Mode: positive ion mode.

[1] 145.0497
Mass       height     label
145.050    18         precursor
127.039    22         C6H7O3+ (loss of H2O)
122.019    12
121.966    4
118.967    1
117.070    3
115.039    1
101.023    3
100.076    1
99.044     100        C5H7O2+ (loss of CH2O2)
97.029     2
97.008     2
85.029     10         C4H5O2+ (loss of C2H4O2)
83.013     3
81.034     10         C5H5O+ (loss of CH2O2 + H2O)
71.050     25         C4H7O+ (loss of C2H2O3)
71.013     2
Best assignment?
Composition C6H9O4+; not identified further. Estimated probability 1.00. Retention time: 4.4 min.

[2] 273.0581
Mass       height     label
273.058    100        precursor
255.048    10         C9H12NaO7+ (loss of H2O)
228.909    2
213.037    26         C7H10NaO6+ (loss of C2H4O2)
172.952    4
159.081    1
157.049    1          C7H9O4+ (loss of C2H5NaO4)
153.017    6          C5H6NaO4+ (loss of C4H8O4)
141.115    1
139.039    7          C7H7O3+ (loss of C2H7NaO5)
139.000    2          C4H4NaO4+ (loss of C5H10O4)
129.055    1          C6H9O3+ (loss of C3H5NaO5)
119.087    1
111.044    5          C6H7O2+ (loss of C3H7NaO6)
109.028    1          C6H5O2+ (loss of C3H9NaO6)
98.984     7
97.029     8          C5H5O2+ (loss of C4H9NaO6)
85.029     4          C4H5O2+ (loss of C5H9NaO6)
83.049     6          C5H7O+ (loss of C4H7NaO7)
81.034     1          C5H5O+ (loss of C4H9NaO7)
Annotation?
Ion C9H14NaO8+, likely [M+Na]+ of C9H14O8; structure open. Estimated probability 0.92. Retention time: 4.4 min.

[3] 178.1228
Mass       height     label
178.123    100        precursor
172.953    51
160.076    1
154.942    7
150.092    1
150.055    11
146.031    1
136.931    2
135.032    2
134.097    6          C9H12N+ (loss of C2H4O)
132.081    1
122.060    2
119.049    66         C8H7O+ (loss of C3H9N)
118.066    1
118.037    1
95.049     2
91.054     36         C7H7+ (loss of C4H9NO)
88.022     1
Best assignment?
Composition C11H16NO+; not identified further. Estimated probability 1.00. Retention time: 4.5 min.
Structure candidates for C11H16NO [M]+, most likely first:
  (2-formylphenyl)methyl-trimethylazanium, C[N+](C)(C)Cc1ccccc1C=O: 25%
  [(E)-2-(4-hydroxyphenyl)ethenyl]-trimethylazanium, C[N+](C)(C)C=Cc1ccc(O)cc1: 6%
  trimethyl(phenacyl)azanium, C[N+](C)(C)CC(=O)c1ccccc1: 5%
  trimethyl-(4-methylbenzoyl)azanium, Cc1ccc(C(=O)[N+](C)(C)C)cc1: 4%
  something else: 60%

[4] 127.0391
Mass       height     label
127.039    100        precursor
116.972    1
112.016    1
110.024    7
109.065    1
109.029    55         C6H5O2+ (loss of H2O)
99.044     24         C5H7O2+ (loss of CO)
97.029     3
95.013     1
85.029     3          C4H5O2+ (loss of C2H2O)
84.992     1          C3HO3+ (loss of C3H6)
84.960     1
84.081     1
84.045     3
83.049     3
83.013     3          C4H3O2+ (loss of C2H4O)
82.065     1
82.029     1
81.070     2
81.034     40         C5H5O+ (loss of CH2O2)
79.054     1
71.050     13         C4H7O+ (loss of C2O2)
71.013     1          C3H3O2+ (loss of C3H4O)
Annotation?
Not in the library, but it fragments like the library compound (Cc1cc(O)c(C)o1) offset by +13.9793 = +O -H2. (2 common, 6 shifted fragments) That gives C6H6O3 ([M+H]+). Suggests CH2 oxidized to a carbonyl. Treat the relationship as a lead only. Possibly an in-source product of scan 1. Retention time: 4.5 min.

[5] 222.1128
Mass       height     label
222.113    100        precursor
178.123    52         C11H16NO+ (loss of CO2)
163.039    18         C9H7O3+ (loss of C3H9N)
135.044    39         C8H7O2+ (loss of C4H9NO)
119.049    72         C8H7O+ (loss of C4H9NO2)
118.041    14         C8H6O+•
107.049    8          C7H7O+ (loss of C5H9NO2)
91.054     46         C7H7+ (loss of C5H9NO3)
89.006     2
88.039     2
88.022     2
What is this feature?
Composition C12H16NO3+; not identified further. Estimated probability 1.00. Retention time: 4.5 min.

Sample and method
Species named by the depositors: Solanum lycopersicum
MS platform: Q Exactive
Extract: methanol-water (1:1)
Material: soil
Method: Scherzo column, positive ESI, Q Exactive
Project: Tomato Endophyte Positive Mode
